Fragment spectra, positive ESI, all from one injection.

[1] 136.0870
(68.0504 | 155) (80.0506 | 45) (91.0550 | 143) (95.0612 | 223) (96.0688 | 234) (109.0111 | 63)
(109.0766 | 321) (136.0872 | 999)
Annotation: Ion formula C7H10N3+; adduct and structure open. Estimated probability 1.00. RT = 238 s.
Peak assignments: 68.0504 C4H6N+ | 80.0506 C5H6N+ | 95.0612 C5H7N2+ | 109.0766 C6H9N2+ | 136.0872 precursor

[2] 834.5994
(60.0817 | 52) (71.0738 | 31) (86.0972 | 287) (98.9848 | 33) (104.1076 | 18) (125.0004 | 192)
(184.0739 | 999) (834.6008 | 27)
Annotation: PC 40:6, C48H84NO8P, [M+H]+; phosphatidylcholine by its class-specific fragments. RT = 246 s.
Peak assignments: 60.0817 C3H10N+ | 86.0972 C5H12N+ | 125.0004 C2H6O4P+ | 184.0739 C5H15NO4P+ | 834.6008 precursor

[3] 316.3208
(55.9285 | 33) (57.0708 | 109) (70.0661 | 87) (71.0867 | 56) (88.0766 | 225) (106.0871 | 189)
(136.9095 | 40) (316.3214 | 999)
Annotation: Ion formula C19H42NO2+; adduct and structure open. Estimated probability 1.00. RT = 242 s.
Peak assignments: 57.0708 C4H9+ | 71.0867 C5H11+ | 316.3214 precursor

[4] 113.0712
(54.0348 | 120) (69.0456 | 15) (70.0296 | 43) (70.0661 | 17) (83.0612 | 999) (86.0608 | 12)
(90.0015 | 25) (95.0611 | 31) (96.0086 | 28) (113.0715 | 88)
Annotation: Ion formula C5H9N2O+; adduct and structure open. Estimated probability 1.00. RT = 243 s.
Peak assignments: 54.0348 C3H4N+ | 70.0296 C3H4NO+ | 83.0612 C4H7N2+ | 113.0715 precursor

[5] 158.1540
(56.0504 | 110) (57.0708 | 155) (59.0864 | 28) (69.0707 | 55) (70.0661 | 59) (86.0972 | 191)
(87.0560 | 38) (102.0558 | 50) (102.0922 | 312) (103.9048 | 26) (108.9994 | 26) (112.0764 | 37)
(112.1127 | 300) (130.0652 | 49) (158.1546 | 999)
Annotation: Likely formula C9H19NO ([M+H]+, ion C9H20NO+). Estimated probability 0.92. RT = 240 s.
Peak assignments: 56.0504 C3H6N+ | 57.0708 C4H9+ | 59.0864 C4H11+ | 69.0707 C5H9+ | 70.0661 C4H8N+ | 86.0972 C5H12N+ | 102.0922 C5H12NO+ | 112.1127 C7H14N+ | 158.1546 precursor

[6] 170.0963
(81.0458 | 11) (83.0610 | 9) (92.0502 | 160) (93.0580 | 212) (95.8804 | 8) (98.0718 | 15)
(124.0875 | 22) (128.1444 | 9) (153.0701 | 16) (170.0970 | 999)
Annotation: Ion formula C12H12N+; adduct and structure open. Class: Benzene and substituted derivatives. Estimated probability 1.00. RT = 240 s.
Peak assignments: 92.0502 C6H6N+ | 93.0580 C6H7N+• | 153.0701 C12H9+ | 170.0970 precursor

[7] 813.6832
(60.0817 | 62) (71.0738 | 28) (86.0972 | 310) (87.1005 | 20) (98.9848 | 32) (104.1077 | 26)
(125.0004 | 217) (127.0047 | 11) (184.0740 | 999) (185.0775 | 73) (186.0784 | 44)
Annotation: [M+H]+ of SM 42:2;O2, C47H93N2O6P (rule-based lipid annotation). RT = 243 s.
Peak assignments: 60.0817 C3H10N+ | 86.0972 C5H12N+ | 125.0004 C2H6O4P+ | 184.0740 C5H15NO4P+

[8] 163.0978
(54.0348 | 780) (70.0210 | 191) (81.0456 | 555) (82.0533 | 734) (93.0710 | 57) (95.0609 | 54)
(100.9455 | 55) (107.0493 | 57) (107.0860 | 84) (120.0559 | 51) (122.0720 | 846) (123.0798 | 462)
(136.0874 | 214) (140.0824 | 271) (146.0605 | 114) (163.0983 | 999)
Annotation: Ion formula C8H11N4+; adduct and structure open. Estimated probability 1.00. RT = 234 s.
Peak assignments: 54.0348 C3H4N+ | 81.0456 C4H5N2+ | 95.0609 C5H7N2+ | 120.0559 C6H6N3+ | 122.0720 C6H8N3+ | 123.0798 C6H9N3+• | 136.0874 C7H10N3+ | 163.0983 precursor

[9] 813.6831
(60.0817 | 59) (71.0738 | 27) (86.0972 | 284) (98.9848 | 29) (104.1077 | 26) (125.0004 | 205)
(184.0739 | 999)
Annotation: sphingomyelin; SM 42:2;O2; C47H93N2O6P; [M+H]+. Only the total of carbons and double bonds is known. RT = 232 s.
Peak assignments: 60.0817 C3H10N+ | 86.0972 C5H12N+ | 125.0004 C2H6O4P+ | 184.0739 C5H15NO4P+

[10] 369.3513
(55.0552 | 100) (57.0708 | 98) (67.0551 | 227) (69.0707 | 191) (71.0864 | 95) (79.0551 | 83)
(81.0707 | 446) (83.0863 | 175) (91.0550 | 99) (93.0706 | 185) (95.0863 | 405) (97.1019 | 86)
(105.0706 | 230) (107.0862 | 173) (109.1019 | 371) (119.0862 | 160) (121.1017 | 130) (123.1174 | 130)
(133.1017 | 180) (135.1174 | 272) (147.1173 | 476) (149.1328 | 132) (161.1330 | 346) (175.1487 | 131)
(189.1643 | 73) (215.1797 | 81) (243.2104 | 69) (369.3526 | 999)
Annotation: Ion formula C27H45+; adduct and structure open. Class: Steroids and steroid derivatives. Estimated probability 1.00. RT = 240 s.
Peak assignments: 55.0552 C4H7+ | 57.0708 C4H9+ | 67.0551 C5H7+ | 69.0707 C5H9+ | 71.0864 C5H11+ | 79.0551 C6H7+ | 81.0707 C6H9+ | 83.0863 C6H11+ | 91.0550 C7H7+ | 93.0706 C7H9+ | 95.0863 C7H11+ | 97.1019 C7H13+ | 105.0706 C8H9+ | 107.0862 C8H11+ | 109.1019 C8H13+ | 119.0862 C9H11+ | 121.1017 C9H13+ | 123.1174 C9H15+ | 133.1017 C10H13+ | 135.1174 C10H15+ | 147.1173 C11H15+ | 149.1328 C11H17+ | 161.1330 C12H17+ | 175.1487 C13H19+ | 189.1643 C14H21+ | 369.3526 precursor

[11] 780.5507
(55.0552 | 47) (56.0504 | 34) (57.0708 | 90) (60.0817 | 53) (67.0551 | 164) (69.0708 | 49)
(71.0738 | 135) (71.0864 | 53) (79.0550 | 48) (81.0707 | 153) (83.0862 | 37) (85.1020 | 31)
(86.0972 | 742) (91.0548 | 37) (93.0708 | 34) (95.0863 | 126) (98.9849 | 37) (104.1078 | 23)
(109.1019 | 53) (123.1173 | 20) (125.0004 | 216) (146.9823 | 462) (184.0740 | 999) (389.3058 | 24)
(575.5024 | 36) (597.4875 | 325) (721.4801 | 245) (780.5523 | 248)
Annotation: Ion formula C42H80NNaO8P+; adduct and structure open. Class: Glycerophospholipids. Estimated probability 0.99. RT = 231 s.
Peak assignments: 55.0552 C4H7+ | 57.0708 C4H9+ | 60.0817 C3H10N+ | 67.0551 C5H7+ | 69.0708 C5H9+ | 71.0864 C5H11+ | 79.0550 C6H7+ | 81.0707 C6H9+ | 86.0972 C5H12N+ | 95.0863 C7H11+ | 109.1019 C8H13+ | 146.9823 C2H5NaO4P+ | 721.4801 C39H71NaO8P+ | 780.5523 precursor

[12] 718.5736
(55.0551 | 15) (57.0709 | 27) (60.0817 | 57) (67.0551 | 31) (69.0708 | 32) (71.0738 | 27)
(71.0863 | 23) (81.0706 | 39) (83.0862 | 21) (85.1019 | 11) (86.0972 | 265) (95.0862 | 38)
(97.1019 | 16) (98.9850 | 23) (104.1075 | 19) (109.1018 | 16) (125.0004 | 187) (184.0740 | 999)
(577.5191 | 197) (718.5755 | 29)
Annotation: [M+H]+ of PC O-32:1, C40H80NO7P (rule-based lipid annotation). RT = 236 s.
Peak assignments: 60.0817 C3H10N+ | 86.0972 C5H12N+ | 125.0004 C2H6O4P+ | 184.0740 C5H15NO4P+ | 718.5755 precursor

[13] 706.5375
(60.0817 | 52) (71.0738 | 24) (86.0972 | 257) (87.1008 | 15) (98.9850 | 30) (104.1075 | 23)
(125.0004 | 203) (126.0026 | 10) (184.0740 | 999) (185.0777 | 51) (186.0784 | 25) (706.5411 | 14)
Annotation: PC 30:0, C38H76NO8P, [M+H]+; phosphatidylcholine by its class-specific fragments. RT = 237 s.
Peak assignments: 60.0817 C3H10N+ | 86.0972 C5H12N+ | 125.0004 C2H6O4P+ | 184.0740 C5H15NO4P+ | 706.5411 precursor

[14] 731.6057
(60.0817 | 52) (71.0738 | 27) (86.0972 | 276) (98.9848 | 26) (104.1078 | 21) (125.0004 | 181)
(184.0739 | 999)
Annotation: SM 36:1;O2, C41H83N2O6P, [M+H]+; sphingomyelin by its class-specific fragments. RT = 236 s.
Peak assignments: 60.0817 C3H10N+ | 86.0972 C5H12N+ | 125.0004 C2H6O4P+ | 184.0739 C5H15NO4P+

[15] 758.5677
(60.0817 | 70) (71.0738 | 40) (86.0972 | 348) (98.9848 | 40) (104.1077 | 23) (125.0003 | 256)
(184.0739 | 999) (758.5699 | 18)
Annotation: Lipid: PC 34:2 (C42H80NO8P, [M+H]+). RT = 236 s.
Peak assignments: 60.0817 C3H10N+ | 86.0972 C5H12N+ | 98.9848 H4O4P+ | 125.0003 C2H6O4P+ | 184.0739 C5H15NO4P+ | 758.5699 precursor

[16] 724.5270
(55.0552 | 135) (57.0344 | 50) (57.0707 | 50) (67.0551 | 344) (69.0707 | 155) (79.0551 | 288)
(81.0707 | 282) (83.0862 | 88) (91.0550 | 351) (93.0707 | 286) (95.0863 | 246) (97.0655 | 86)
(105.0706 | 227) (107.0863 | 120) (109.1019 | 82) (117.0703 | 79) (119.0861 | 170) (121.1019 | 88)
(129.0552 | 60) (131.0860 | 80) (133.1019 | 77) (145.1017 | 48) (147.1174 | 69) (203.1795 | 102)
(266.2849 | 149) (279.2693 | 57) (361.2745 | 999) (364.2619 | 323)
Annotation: Ion formula C41H75NO7P+; adduct and structure open. Estimated probability 1.00. RT = 244 s.
Peak assignments: 55.0552 C4H7+ | 57.0344 C3H5O+ | 57.0707 C4H9+ | 67.0551 C5H7+ | 69.0707 C5H9+ | 79.0551 C6H7+ | 81.0707 C6H9+ | 83.0862 C6H11+ | 91.0550 C7H7+ | 93.0707 C7H9+ | 95.0863 C7H11+ | 97.0655 C6H9O+ | 105.0706 C8H9+ | 107.0863 C8H11+ | 109.1019 C8H13+ | 117.0703 C9H9+ | 119.0861 C9H11+ | 121.1019 C9H13+ | 129.0552 C6H9O3+ | 131.0860 C10H11+ | 133.1019 C10H13+ | 145.1017 C11H13+ | 147.1174 C11H15+ | 266.2849 C18H36N+ | 279.2693 C19H35O+ | 361.2745 C23H37O3+ | 364.2619 C22H36O4+•

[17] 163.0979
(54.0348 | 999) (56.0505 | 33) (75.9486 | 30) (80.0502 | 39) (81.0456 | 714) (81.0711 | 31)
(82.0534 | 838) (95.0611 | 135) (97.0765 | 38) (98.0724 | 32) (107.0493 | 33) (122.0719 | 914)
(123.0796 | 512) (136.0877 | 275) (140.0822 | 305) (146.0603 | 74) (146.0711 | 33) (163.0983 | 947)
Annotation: Ion formula C8H11N4+; adduct and structure open. Estimated probability 1.00. RT = 245 s.
Peak assignments: 54.0348 C3H4N+ | 81.0456 C4H5N2+ | 95.0611 C5H7N2+ | 122.0719 C6H8N3+ | 123.0796 C6H9N3+• | 136.0877 C7H10N3+ | 163.0983 precursor

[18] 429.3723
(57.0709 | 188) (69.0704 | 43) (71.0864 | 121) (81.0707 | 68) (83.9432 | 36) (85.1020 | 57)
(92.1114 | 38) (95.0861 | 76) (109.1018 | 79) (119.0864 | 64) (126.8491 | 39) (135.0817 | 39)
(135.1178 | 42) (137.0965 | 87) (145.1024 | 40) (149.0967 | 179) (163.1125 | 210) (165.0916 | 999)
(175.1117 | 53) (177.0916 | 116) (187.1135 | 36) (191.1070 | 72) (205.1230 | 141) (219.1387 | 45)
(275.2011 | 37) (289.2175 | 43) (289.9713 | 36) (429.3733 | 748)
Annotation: Ion formula C29H49O2+; adduct and structure open. Estimated probability 0.98. RT = 241 s.
Possible structures for C29H48O2 [M+H]+ (probability): Cc1c(C)c2c(c(C)c1O)CCC(C)(C=CCC(C)CCCC(C)CCCC(C)C)O2, p=26% | not listed, p=74%
Peak assignments: 57.0709 C4H9+ | 69.0704 C5H9+ | 71.0864 C5H11+ | 81.0707 C6H9+ | 85.1020 C6H13+ | 95.0861 C7H11+ | 109.1018 C8H13+ | 119.0864 C9H11+ | 135.1178 C10H15+ | 137.0965 C9H13O+ | 149.0967 C10H13O+ | 163.1125 C11H15O+ | 165.0916 C10H13O2+ | 177.0916 C11H13O2+ | 191.1070 C12H15O2+ | 205.1230 C13H17O2+ | 219.1387 C14H19O2+ | 289.2175 C19H29O2+ | 429.3733 precursor

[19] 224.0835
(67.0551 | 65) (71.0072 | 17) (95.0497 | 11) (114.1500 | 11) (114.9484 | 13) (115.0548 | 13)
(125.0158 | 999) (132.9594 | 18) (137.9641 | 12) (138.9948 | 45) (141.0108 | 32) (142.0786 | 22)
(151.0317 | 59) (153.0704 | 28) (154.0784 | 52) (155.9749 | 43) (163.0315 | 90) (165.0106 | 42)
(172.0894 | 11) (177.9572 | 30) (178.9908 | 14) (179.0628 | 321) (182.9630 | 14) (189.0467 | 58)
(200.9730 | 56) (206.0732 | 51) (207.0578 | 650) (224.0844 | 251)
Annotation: Ion formula C12H15ClNO+; adduct and structure open. Class: Benzene and substituted derivatives. Estimated probability 1.00. RT = 233 s.
Peak assignments: 67.0551 C5H7+ | 125.0158 C7H6Cl+ | 138.9948 C7H4ClO+ | 151.0317 C9H8Cl+ | 163.0315 C10H8Cl+ | 165.0106 C9H6ClO+ | 179.0628 C11H12Cl+ | 207.0578 C12H12ClO+ | 224.0844 precursor

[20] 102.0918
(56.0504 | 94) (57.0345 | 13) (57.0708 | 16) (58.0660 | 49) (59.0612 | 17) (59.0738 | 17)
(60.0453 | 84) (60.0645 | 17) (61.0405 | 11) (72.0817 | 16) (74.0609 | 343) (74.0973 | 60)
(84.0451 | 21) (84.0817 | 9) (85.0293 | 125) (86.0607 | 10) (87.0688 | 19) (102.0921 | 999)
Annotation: Ion formula C5H12NO+; adduct and structure open. Class: Carboxylic acids and derivatives. Estimated probability 1.00. RT = 241 s.
Peak assignments: 56.0504 C3H6N+ | 57.0708 C4H9+ | 58.0660 C3H8N+ | 60.0453 C2H6NO+ | 72.0817 C4H10N+ | 74.0609 C3H8NO+ | 74.0973 C4H12N+ | 102.0921 precursor

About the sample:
Organism or sample type: Mus musculus
Acquired on: Q Exactive Plus
This injection: material: plasma; health: influenza; latitude and longitude as deposited: 35.19 N, 97.44 W; extract: methanol-water then dichloromethane-methanol; method: C8 reverse phase, positive polarity, ddMS2, Q Exactive Plus; treatment: influenza A virus infection
Dataset: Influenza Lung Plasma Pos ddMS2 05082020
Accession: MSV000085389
